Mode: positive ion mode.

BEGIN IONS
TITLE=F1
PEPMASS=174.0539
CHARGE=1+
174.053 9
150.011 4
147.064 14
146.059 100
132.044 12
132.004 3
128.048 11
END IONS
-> Fragment formulas: 146.059 C9H8NO+, 132.044 C8H6NO+, 128.048 C9H6N+. Ion formula C10H8NO2+; adduct and structure open. Estimated probability 1.00. Retention time: 2.6 min.
Candidates, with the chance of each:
(2-oxo-2,3-dihydro-1H-indol-3-yl)acetic acid, O=C(O)CC1C(O)=Nc2ccccc21 as [M+H-H2O]+: 0.26
N-Phenylmaleimide, O=C1C=CC(=O)N1c1ccccc1 as [M+H]+: 0.04
not listed: 0.70

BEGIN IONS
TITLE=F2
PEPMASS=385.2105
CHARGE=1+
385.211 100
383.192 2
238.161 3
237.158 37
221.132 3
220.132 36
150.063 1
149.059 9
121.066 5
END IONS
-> Peaks explained: 237.158 C13H21N2O2+, 221.132 C17H17+, 220.132 C13H18NO2+, 149.059 C9H9O2+. Ion formula C22H29N2O4+; adduct and structure open. Estimated probability 0.99. Retention time: 3.7 min.

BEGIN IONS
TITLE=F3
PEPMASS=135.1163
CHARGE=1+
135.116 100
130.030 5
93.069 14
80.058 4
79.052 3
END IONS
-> Ion formula C10H15+; adduct and structure open. Possibly formed in the source. Estimated probability 1.00. Retention time: 2.8 min.

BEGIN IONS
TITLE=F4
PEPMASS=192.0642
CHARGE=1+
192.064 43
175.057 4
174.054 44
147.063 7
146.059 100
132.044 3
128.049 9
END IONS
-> Peaks explained: 174.054 C10H8NO2+, 146.059 C9H8NO+, 128.049 C9H6N+. Ion formula C10H10NO3+; adduct and structure open. Likely class: Indoles and derivatives. Estimated probability 1.00. Retention time: 2.5 min.

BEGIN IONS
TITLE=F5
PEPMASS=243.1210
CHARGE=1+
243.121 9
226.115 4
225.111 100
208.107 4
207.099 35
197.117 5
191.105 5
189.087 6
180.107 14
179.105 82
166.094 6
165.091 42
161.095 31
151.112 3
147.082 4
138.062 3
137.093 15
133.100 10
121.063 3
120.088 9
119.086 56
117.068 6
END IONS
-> Fragments: 225.111 C12H17O4+, 179.105 C11H15O2+, 165.091 C10H13O2+, 161.095 C11H13O+. C12H19O5+; most likely C12H18O5 as [M+H]+. No structure assigned. Estimated probability 0.98. Retention time: 2.8 min.
Candidates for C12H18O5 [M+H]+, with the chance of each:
O=C(O)CCC12CCCCC1(O)OC(=O)CC2: 0.10
O=C(O)CCC1(CCC(=O)O)CCCCC1=O: 0.09
O=C(O)CCCCC1C(=O)CCC1CC(=O)O (in silico): 0.07
CC1CCC(CC(=O)O)C(CCC(=O)O)C1=O: 0.05
3-[3-(2-carboxyethyl)-2-oxocyclohexyl]propanoic acid, O=C(O)CCC1CCCC(CCC(=O)O)C1=O: 0.04
not listed: 0.65

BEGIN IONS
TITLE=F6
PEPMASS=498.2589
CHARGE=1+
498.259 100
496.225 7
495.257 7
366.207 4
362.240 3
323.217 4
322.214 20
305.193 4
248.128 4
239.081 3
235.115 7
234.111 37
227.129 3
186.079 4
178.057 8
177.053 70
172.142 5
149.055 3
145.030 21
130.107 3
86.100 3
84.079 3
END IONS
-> Fragment formulas: 322.214 C22H28NO+, 234.111 C13H16NO3+, 177.053 C10H9O3+, 172.142 C8H18N3O+. C27H36N3O6+; most likely C27H35N3O6 as [M+H]+. No structure assigned. Estimated probability 0.93. Retention time: 3.3 min.
Candidates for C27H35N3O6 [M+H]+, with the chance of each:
Di-feruloyl-spermidine, COc1cc(C=CC(=O)NCCCCNCCCNC(=O)C=Cc2ccc(O)c(OC)c2)ccc1O: 0.30
COc1cc(C=CC(=O)NCCCN(CCCCN)C(=O)C=Cc2ccc(O)c(OC)c2)ccc1O: 0.07
not listed: 0.63

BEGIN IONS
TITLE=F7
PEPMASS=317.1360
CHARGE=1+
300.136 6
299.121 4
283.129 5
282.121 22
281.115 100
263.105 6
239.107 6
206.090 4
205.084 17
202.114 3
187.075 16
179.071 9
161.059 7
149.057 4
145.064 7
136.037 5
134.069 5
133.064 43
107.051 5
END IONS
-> Main product ions: 281.115 C18H17O3+, 205.084 C12H13O3+, 187.075 C12H11O2+, 133.064 C9H9O+. C18H21O5+; most likely C18H20O5 as [M+H]+. No structure assigned. Estimated probability 0.97. Retention time: 3.4 min.

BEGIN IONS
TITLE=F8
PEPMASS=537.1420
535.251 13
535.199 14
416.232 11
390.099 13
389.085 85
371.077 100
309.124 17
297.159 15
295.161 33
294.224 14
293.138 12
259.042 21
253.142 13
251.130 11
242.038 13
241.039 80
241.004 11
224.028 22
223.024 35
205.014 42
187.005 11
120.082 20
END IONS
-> Unknown. Retention time: 2.8 min.

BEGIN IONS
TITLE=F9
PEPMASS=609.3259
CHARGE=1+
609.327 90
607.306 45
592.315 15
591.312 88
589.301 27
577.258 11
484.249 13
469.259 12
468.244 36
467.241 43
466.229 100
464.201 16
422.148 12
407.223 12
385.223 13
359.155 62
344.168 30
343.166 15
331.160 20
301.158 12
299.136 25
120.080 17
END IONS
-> C33H45N4O7+; most likely C33H44N4O7 as [M+H]+. No structure assigned. Likely class: Tetrapyrroles and derivatives. Estimated probability 0.94. Retention time: 3.9 min.

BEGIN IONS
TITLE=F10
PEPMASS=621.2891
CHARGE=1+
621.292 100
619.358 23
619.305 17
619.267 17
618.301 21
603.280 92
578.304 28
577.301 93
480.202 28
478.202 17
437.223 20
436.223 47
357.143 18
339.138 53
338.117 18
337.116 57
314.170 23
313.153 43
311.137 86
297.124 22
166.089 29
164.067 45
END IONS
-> Assigned ions: 603.280 C33H39N4O7+, 577.301 C32H41N4O6+, 339.138 C24H19O2+, 337.116 C19H17N2O4+, 313.153 C18H21N2O3+, 311.137 C18H19N2O3+. C33H41N4O8+; most likely C33H40N4O8 as [M+H]+. No structure assigned. Likely class: Tetrapyrroles and derivatives. Estimated probability 0.92. Retention time: 4.0 min.

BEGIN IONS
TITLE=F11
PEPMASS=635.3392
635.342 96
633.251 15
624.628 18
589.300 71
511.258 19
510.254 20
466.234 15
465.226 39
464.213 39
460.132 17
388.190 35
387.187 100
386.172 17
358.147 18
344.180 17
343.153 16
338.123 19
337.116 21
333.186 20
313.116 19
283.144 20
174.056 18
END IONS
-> No confident match or formula. Retention time: 4.5 min.

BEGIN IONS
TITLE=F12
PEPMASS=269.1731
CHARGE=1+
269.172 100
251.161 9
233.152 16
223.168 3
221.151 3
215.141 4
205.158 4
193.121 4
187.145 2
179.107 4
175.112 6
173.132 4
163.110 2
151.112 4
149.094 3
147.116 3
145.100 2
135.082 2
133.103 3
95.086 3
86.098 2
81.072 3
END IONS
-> Precursor ion composition C15H25O4+; no structure assigned. Retention time: 2.5 min.

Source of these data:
Organism or sample type: Mus musculus
Mass spectrometer: maXis
Preparation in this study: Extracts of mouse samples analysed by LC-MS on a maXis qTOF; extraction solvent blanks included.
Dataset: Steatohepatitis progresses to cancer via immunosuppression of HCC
